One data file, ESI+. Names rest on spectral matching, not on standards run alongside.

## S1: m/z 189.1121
55.0545|16(C4H7+)  67.0543|8(C5H7+)  69.0335|7(C4H5O+)  79.0542|5(C6H7+)  81.0698|7(C6H9+)  83.0854|29(C6H11+)  93.0698|4(C7H9+ (C2H8O4 lost))  97.1011|90(C7H13+ (C2H4O4 lost))  98.1045|4  107.0854|19(C8H11+ (CH6O4 lost))  125.0960|100(C8H13O+ (CH2O2 + H2O lost))  126.0993|5  135.0803|7(C9H11O+ (3 H2O lost))  143.1065|6(C8H15O2+ (CH2O2 lost))  149.0232|21  153.0908|6(C9H13O2+ (2 H2O lost))  171.1013|6(C9H15O3+ (H2O lost))  189.1118|49(C9H17O4+ (precursor))
Assignment: [M+H]+, C9H16O4, O=C(O)CCCCCCCC(=O)O, Azelaic acid [level 2] Shorthand FA 9:1;O2. Retention 3.5 min.

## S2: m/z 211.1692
57.0337|6(C3H5O+)  67.0543|6(C5H7+)  69.0335|6(C4H5O+)  69.0699|14(C5H9+)  81.0698|13(C6H9+)  83.0490|11(C5H7O+)  83.0854|9(C6H11+)  93.0698|8(C7H9+)  95.0854|33(C7H11+)  98.9841|6  99.0804|6(C6H11O+)  107.0854|19(C8H11+)  109.0647|13(C7H9O+)  109.1011|100(C8H13+)  119.0854|28  121.1010|12(C9H13+ (C4H10O2 lost))  123.0803|16(C8H11O+ (C5H12O lost))  123.1166|11(C9H15+ (C4H8O2 lost))  133.1011|24(C10H13+ (C3H10O2 lost))  135.1166|94(C10H15+ (C3H8O2 lost))  136.1201|6  137.0959|22(C9H13O+ (C4H10O lost))  149.1323|8(C11H17+ (C2H6O2 lost))  151.1116|14(C10H15O+ (C3H8O lost))  151.1479|16(C11H19+ (C2H4O2 lost))  167.0700|28  175.1479|34(C13H19+ (2 H2O lost))  193.1585|30(C13H21O+ (H2O lost))
Assignment: Ion formula C13H23O2+; adduct and structure open. Retention 3.5 min.

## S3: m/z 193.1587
69.0699|8(C5H9+)  81.0699|10(C6H9+)  83.0491|11(C5H7O+)  93.0698|10(C7H9+)  95.0855|24(C7H11+ (C6H10O lost))  105.0699|26(C8H9+ (C5H12O lost))  107.0855|24(C8H11+ (C5H10O lost))  109.0648|11(C7H9O+ (C6H12 lost))  109.1012|40(C8H13+ (C5H8O lost))  119.0855|39(C9H11+ (C4H10O lost))  121.1011|19(C9H13+ (C4H8O lost))  123.0804|19(C8H11O+ (C5H10 lost))  123.1167|7(C9H15+ (C4H6O lost))  133.0648|30  133.1011|33(C10H13+ (C3H8O lost))  135.0441|7  135.0804|14(C9H11O+ (C4H10 lost))  135.1167|100(C10H15+ (C3H6O lost))  137.0960|19(C9H13O+ (C4H8 lost))  147.1168|11(C11H15+ (C2H6O lost))  149.1324|12(C11H17+ (C2H4O lost))  151.1116|15(C10H15O+ (C3H6 lost))  151.1479|8(C11H19+ (C2H2O lost))  152.0163|18  161.0596|52  175.1120|11  175.1480|45(C13H19+ (H2O lost))  193.1586|88(C13H21O+ (precursor))
Assignment: Ion formula C13H21O+; adduct and structure open. Retention 3.5 min.
Chance of each structure for C13H20O [M+H]+: Ionone, CC(=O)C=CC1C(C)=CCCC1(C)C (0.12); none of these (0.88)

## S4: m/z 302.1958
97.0648|15(C6H9O+)  99.0440|13(C5H7O2+)  101.0597|14(C5H9O2+)  109.0648|9(C7H9O+)  109.1012|7(C8H13+)  111.0804|8(C7H11O+)  121.1011|10(C9H13+)  123.0804|17(C8H11O+)  132.0291|12  137.0597|16(C8H9O2+)  137.0959|7(C9H13O+)  149.0959|8(C10H13O+)  163.1115|10(C11H15O+)  167.1066|18(C10H15O2+)  169.0860|8(C9H13O3+)  170.1538|13(C10H20NO+)  181.1222|9(C11H17O2+)  184.1695|8(C11H22NO+)  185.1169|8(C10H17O3+)  189.1273|7(C13H17O+)  191.1065|17(C12H15O2+)  207.1377|7(C13H19O2+ (C2H9NO3 lost))  209.1170|76(C12H17O3+ (C3H11NO2 lost))  213.1483|7(C12H21O3+ (C3H7NO2 lost))  231.1376|11(C15H19O2+ (H9NO3 lost))  249.1483|47(C15H21O3+ (2 H2O + NH3 lost))  267.1589|100(C15H23O4+ (H2O + NH3 lost))  268.1622|9
Assignment: Ion C15H28NO5+, likely [M+NH4]+ of C15H24O5; structure open. Retention 3.5 min.

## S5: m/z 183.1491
57.0701|23(C4H9+)  72.0807|100(C4H10N+)  83.0490|7(C5H7O+)  95.0491|9(C6H7O+ (C4H12N2 lost))  95.0854|5(C7H11+ (C3H8N2O lost))  100.0756|68(C5H10NO+ (C5H9N lost))  113.9636|5  123.0439|17  123.0803|16(C8H11O+ (C2H8N2 lost))  125.0596|4  137.0960|4(C9H13O+ (CH6N2 lost))  155.0701|7  156.1381|15(C9H18NO+ (HCN lost))  165.0908|5
Assignment: Ion formula C10H19N2O+; adduct and structure open. Retention 3.5 min.

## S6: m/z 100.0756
55.0545|65(C4H7+ (CH3NO lost))  57.0701|60(C4H9+ (HNCO lost))  59.0606|4  60.0446|5(C2H6NO+ (C3H4 lost))  72.0807|5(C4H10N+ (CO lost))  83.0127|3  83.0490|66(C5H7O+ (NH3 lost))  83.0855|3  100.0756|100(C5H10NO+ (precursor))
Assignment: Ion formula C5H10NO+; adduct and structure open. Retention 3.5 min.

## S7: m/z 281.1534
107.0490|100(C7H7O+)  121.0646|7(C8H9O+)  133.0647|58(C9H9O+)  147.0802|36(C10H11O+)  161.0959|15(C11H13O+)  187.1115|41(C13H15O+ (C6H6O lost))  281.1521|11(C19H21O2+ (precursor))
Assignment: Ion formula C19H21O2+; adduct and structure open. Retention 3.6 min.

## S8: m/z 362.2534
67.0543|18(C5H7+)  69.0699|7(C5H9+)  76.0393|100(C2H6NO2+)  81.0698|38(C6H9+)  83.0855|8(C6H11+)  89.0596|10(C4H9O2+)  93.0698|11(C7H9+)  95.0854|51(C7H11+)  107.0855|15(C8H11+)  109.1011|44(C8H13+)  121.1011|17(C9H13+)  123.1167|16(C9H15+)  125.0960|8(C8H13O+)  133.1010|13(C10H13+)  135.1167|17(C10H15+)  145.1010|8(C11H13+)  149.1322|11(C11H17+)  159.1165|9(C12H15+)  167.0701|34(C9H11O3+)  215.1793|24(C16H23+)  233.1897|35(C16H25O+)  251.2003|65(C16H27O2+)  252.2035|7  269.2109|10(C16H29O3+ (C2H7NO3 lost))  280.2268|20(C17H30NO2+ (CH6O4 lost))  308.2216|40(C18H30NO3+ (3 H2O lost))  326.2321|75(C18H32NO4+ (2 H2O lost))  327.2359|8
Assignment: Ion C18H36NO6+, likely [M+H]+ of C18H35NO6; structure open. Retention 3.6 min.
Chance of each structure for C18H35NO6 [M+H]+: O=C(O)CNC(=O)CCCCCCCC(O)C(O)CCCCCCO (in silico) (0.16); none of these (0.84)

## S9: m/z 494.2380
107.0490|100(C7H7O+)  108.0524|4  133.0646|63(C9H9O+)  149.0595|10(C9H9O2+)  165.0908|5(C10H13O2+)  177.0908|12(C11H13O2+)  191.1064|13(C12H15O2+)  297.1481|23(C19H21O3+)  315.1585|7(C19H23O4+)
Assignment: Putatively 1,7-bis(4-hydroxyphenyl)-5-[(2R,3R,4S,5S,6R)-3,4,5-trihydroxy-6-(hydroxymethyl)oxan-2-yl]oxyheptan-3-one (C25H32O9, [M+NH4]+): O=C(CCc1ccc(O)cc1)CC(CCc1ccc(O)cc1)OC1OC(CO)C(O)C(O)C1O Regioisomers cannot be ruled out by MS2. Retention 3.6 min.

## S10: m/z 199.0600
95.0490|20(C6H7O+)  123.0438|20(C7H7O2+ (C2H4O3 lost))  125.0023|6  140.0465|100(C7H8O3+•)  155.0699|33(C8H11O3+ (CO2 lost))  181.0493|6(C9H9O4+ (H2O lost))  199.0596|4(C9H11O5+ (precursor))
Assignment: Putatively Syringic acid (C9H10O5, [M+H]+): c1(OC)cc(C(=O)O)cc(OC)c1O. Retention 3.7 min.

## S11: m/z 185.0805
125.0596|29(C7H9O2+ (C2H4O2 lost))  153.0544|100(C8H9O3+ (CH4O lost))  154.0623|26(C8H10O3+•)  170.0571|5  185.0807|53(C9H13O4+ (precursor))
Assignment: C9H12O4, seen as [M+H]+. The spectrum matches 3,4,5-Trimethoxyphenol, COc1cc(O)cc(OC)c1OC (MSI level 2). Retention 3.7 min.

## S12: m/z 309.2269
57.0337|7(C3H5O+)  59.0493|100(C3H7O+)  117.0908|26(C6H13O2+)  175.1328|5(C9H19O3+)
Assignment: Ion formula C15H33O6+; adduct and structure open. Likely class: Organooxygen compounds. Retention 3.7 min.

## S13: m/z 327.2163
59.0494|100(C3H7O+)  71.0492|14(C4H7O+)  76.0393|8  81.0698|13(C6H9+)  83.0491|9(C5H7O+)  85.0647|7(C5H9O+)  89.0597|7  93.0698|20(C7H9+)  95.0491|11(C6H7O+)  95.0855|14(C7H11+)  97.0647|9(C6H9O+)  97.1011|7(C7H13+)  99.0440|16(C5H7O2+)  99.0805|8(C6H11O+)  105.0699|8(C8H9+)  107.0854|26(C8H11+)  109.0648|18(C7H9O+)  109.1012|8(C8H13+)  121.1011|8(C9H13+)  123.0803|13(C8H11O+)  125.0960|27(C8H13O+)  127.0752|7(C7H11O2+)  133.0648|8(C9H9O+)  133.1010|10(C10H13+)  137.0596|21(C8H9O2+)  143.1066|12(C8H15O2+)  145.1012|6(C11H13+)  163.0752|16(C10H11O2+)
Assignment: Ion C18H31O5+, likely [M+H]+ of C18H30O5; structure open. Retention 3.7 min.

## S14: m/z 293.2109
71.0491|67(C4H7O+)  81.0698|40(C6H9+)  85.0647|35(C5H9O+)  91.0541|31(C7H7+)  93.0698|47(C7H9+)  95.0854|49(C7H11+)  99.0440|98(C5H7O2+)  99.0803|33(C6H11O+)  105.0698|32(C8H9+)  107.0854|57(C8H11+)  109.0647|41(C7H9O+)  109.1010|44(C8H13+)  119.0854|44(C9H11+)  123.0803|100(C8H11O+)  125.0960|43(C8H13O+)  127.1116|99(C8H15O+)  133.1011|47(C10H13+)  135.0802|36(C9H11O+)  135.1167|50(C10H15+)  147.1167|56(C11H15+)  149.0959|37(C10H13O+)  153.0908|56(C9H13O2+)  155.1064|66(C9H15O2+)  171.1164|39  175.1480|46(C13H19+)  189.1274|37(C13H17O+)  275.2000|58(C18H27O2+ (H2O lost))  293.2104|35(C18H29O3+ (precursor))
Assignment: Ion formula C18H29O3+; adduct and structure open. Retention 3.8 min.

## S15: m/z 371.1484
59.0493|5(C3H7O+)  73.0283|4(C3H5O2+)  89.0595|4  107.0490|10(C7H7O+)  114.0912|4  129.0697|4(C10H9+)  133.0647|5(C9H9O+)  159.0802|5(C11H11O+)  161.0594|14(C10H9O2+)  167.0700|100(C9H11O3+)  168.0735|6  175.0751|23(C11H11O2+)  187.0752|30(C12H11O2+)  191.0701|9(C11H11O3+)  199.0752|8(C13H11O2+)  249.0906|6(C17H13O2+)  261.0909|4(C18H13O2+)  277.0859|4(C18H13O3+ (C3H10O3 lost))  281.1169|14(C18H17O3+ (C3H6O3 lost))  289.0854|5(C19H13O3+ (C2H10O3 lost))  309.1115|14(C19H17O4+ (C2H6O2 lost))  321.1114|8(C20H17O4+ (CH6O2 lost))  341.1377|17(C20H21O5+ (CH2O lost))  353.1369|5(C21H21O5+ (H2O lost))
Assignment: Tentative composition C21H23O6+. Retention 3.8 min.

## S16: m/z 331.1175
91.0540|6(C7H7+)  109.1011|11(C8H13+)  119.0490|6(C8H7O+)  123.0803|6(C8H11O+)  137.0596|42(C8H9O2+)  149.0595|20(C9H9O2+)  151.0751|60(C9H11O2+)  157.0647|6(C11H9O+)  161.0597|5(C10H9O2+)  163.0751|15(C10H11O2+)  177.0545|8(C10H9O3+)  183.0803|6(C13H11O+)  189.0909|20(C12H13O2+)  195.0802|8(C14H11O+)  211.0751|9(C14H11O2+)  223.0749|6(C15H11O2+)  225.0908|8(C15H13O2+)  227.1063|17(C15H15O2+)  243.1016|6(C15H15O3+ (C3H4O3 lost))  253.0852|12(C16H13O3+ (C2H6O3 lost))  253.1214|10(C17H17O2+ (CH2O4 lost))  255.1012|18(C16H15O3+ (C2H4O3 lost))  271.0964|7(C16H15O4+ (C2H4O2 lost))  277.1794|7  285.1117|13(C17H17O4+ (CH2O2 lost))  287.1274|27(C17H19O4+ (CO2 lost))  313.1417|8  331.1159|100(C18H19O6+ (precursor))
Assignment: Ion formula C18H19O6+; adduct and structure open. Retention 3.8 min.

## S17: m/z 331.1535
91.0541|11(C7H7+)  109.1011|22(C8H13+)  119.0490|9(C8H7O+)  123.0803|13(C8H11O+)  127.1115|14(C8H15O+)  137.0596|64(C8H9O2+)  149.0595|38(C9H9O2+)  151.0751|100(C9H11O2+)  157.0648|12(C11H9O+)  163.0751|23(C10H11O2+)  169.0857|10(C9H13O3+)  183.0801|12(C13H11O+)  189.0909|35(C12H13O2+)  195.0800|15(C14H11O+)  211.0751|17(C14H11O2+)  223.0751|11  225.0903|14(C15H13O2+)  227.1062|28(C15H15O2+)  238.0621|9  253.0854|18(C16H13O3+ (C3H10O2 lost))  253.1216|15(C17H17O2+ (C2H6O3 lost))  255.1011|31(C16H15O3+ (C3H8O2 lost))  271.0957|12(C16H15O4+ (C3H8O lost))  277.1785|9  285.1113|21(C17H17O4+ (C2H6O lost))  287.1273|41(C17H19O4+ (C2H4O lost))  313.1417|13  331.1519|40(C19H23O5+ (precursor))
Assignment: Ion formula C19H23O5+; adduct and structure open. Retention 3.8 min.

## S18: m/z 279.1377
81.0698|2(C6H9+)  107.0489|8(C7H7O+)  109.0282|3(C6H5O2+)  116.0620|3  117.0697|6(C9H9+)  123.0438|4(C7H7O2+)  129.0696|3(C10H9+)  131.0489|7(C9H7O+)  132.0571|4  133.0647|3(C9H9O+)  135.0802|7(C9H11O+)  145.0646|4(C10H9O+)  170.1088|2  199.0751|8(C13H11O2+ (C6H8 lost))  211.0750|47(C14H11O2+ (C5H8 lost))  212.0783|4  223.0751|6(C15H11O2+ (C4H8 lost))  225.0906|49(C15H13O2+ (C4H6 lost))  226.0940|4  237.0905|46(C16H13O2+ (C3H6 lost))  238.0951|5  251.1060|4(C17H15O2+ (C2H4 lost))  261.1266|2(C19H17O+ (H2O lost))  279.1372|100(C19H19O2+ (precursor))
Assignment: Ion formula C19H19O2+; adduct and structure open. Retention 3.8 min.

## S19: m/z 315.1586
91.0541|4(C7H7+)  105.0334|6(C7H5O+)  107.0490|7(C7H7O+)  131.0490|8(C9H7O+)  149.0594|43(C9H9O2+)  161.0957|5(C11H13O+)  199.0751|8(C13H11O2+)  211.0750|57(C14H11O2+)  212.0784|5  223.0749|4  225.0905|26(C15H13O2+ (C4H10O2 lost))  237.0906|20(C16H13O2+ (C3H10O2 lost))  241.0854|8(C15H13O3+ (C4H10O lost))  279.1374|100(C19H19O2+ (2 H2O lost))  280.1407|12  297.1477|8(C19H21O3+ (H2O lost))
Assignment: Ion formula C19H23O4+; adduct and structure open. Retention 3.8 min.

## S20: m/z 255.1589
81.0698|13(C6H9+)  93.0697|13(C7H9+)  95.0854|19(C7H11+)  97.0647|14(C6H9O+)  99.0440|13(C5H7O2+)  107.0854|14(C8H11+)  109.0647|13(C7H9O+)  109.1011|18(C8H13+)  113.0596|15(C6H9O2+)  119.0854|13(C9H11+)  121.1010|13(C9H13+)  123.0803|28(C8H11O+)  133.1010|18(C10H13+)  137.0959|17(C9H13O+)  141.0908|24(C8H13O2+)  143.0675|14  149.0595|90  151.1114|14(C10H15O+)  159.1165|21(C12H15+ (C2H8O4 lost))  169.0856|100(C9H13O3+ (C5H10O lost))  173.1322|15(C13H17+ (CH6O4 lost))  177.1270|15(C12H17O+ (C2H6O3 lost))  179.1065|18(C11H15O2+ (C3H8O2 lost))  191.1426|16(C13H19O+ (CH2O2 + H2O lost))  209.1533|41(C13H21O2+ (CH2O2 lost))  219.1376|38(C14H19O2+ (2 H2O lost))  237.1478|24(C14H21O3+ (H2O lost))  255.1569|18(C14H23O4+ (precursor))
Assignment: Ion formula C14H23O4+; adduct and structure open. Retention 3.8 min.

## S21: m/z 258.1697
85.0282|5(C4H5O2+)  86.0599|47(C4H8NO+)  87.0439|7(C4H7O2+)  93.0698|6(C7H9+)  95.0854|27(C7H11+)  104.0704|37(C4H10NO2+)  109.1010|14(C8H13+)  111.0803|8(C7H11O+)  113.0595|17(C6H9O2+)  119.0854|11(C9H11+)  137.0959|18(C9H13O+)  154.1223|5(C9H16NO+)  155.1063|100(C9H15O2+)  156.1098|6  195.1376|4(C12H19O2+ (CH5NO2 lost))  222.1485|11(C13H20NO2+ (2 H2O lost))  223.1323|7(C13H19O3+ (H2O + NH3 lost))  240.1590|25(C13H22NO3+ (H2O lost))  241.1428|5(C13H21O4+ (NH3 lost))  258.1696|18(C13H24NO4+ (precursor))
Assignment: Ion formula C13H24NO4+; adduct and structure open. Retention 3.9 min.

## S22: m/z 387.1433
95.0854|12(C7H11+)  97.0646|18(C6H9O+)  99.0439|12(C5H7O2+)  105.0700|12(C8H9+)  109.0645|11(C7H9O+)  111.0803|13(C7H11O+)  121.0646|12(C8H9O+)  123.0802|15(C8H11O+)  131.0488|11(C9H7O+)  133.0647|35(C9H9O+)  137.0595|52(C8H9O2+)  137.0958|10(C9H13O+)  147.0438|22(C9H7O2+)  149.0595|59(C9H9O2+)  161.0594|37(C10H9O2+)  163.0388|11(C9H7O3+)  167.0700|53(C9H11O3+)  177.0544|100(C10H9O3+)  179.0699|20(C10H11O3+)  181.0492|17(C9H9O4+)  191.0702|24(C11H11O3+)  192.0778|20(C11H12O3+•)  193.0494|12(C10H9O4+)  207.0649|28(C11H11O4+)  215.0702|15(C13H11O3+)  233.0805|11(C13H13O4+)  337.1064|11(C20H17O5+ (CH6O2 lost))  387.1421|29(C21H23O7+ (precursor))
Assignment: Ion formula C21H23O7+; adduct and structure open. Retention 3.9 min.

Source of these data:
Source given for the study: built environment
MS platform: Q Exactive
Setting: research building
Surface location: floor_by_exit
Extract: 50% ethanol
Method: C18 positive ESI Q Exactive Plus
Material: cloth surface swab
Title: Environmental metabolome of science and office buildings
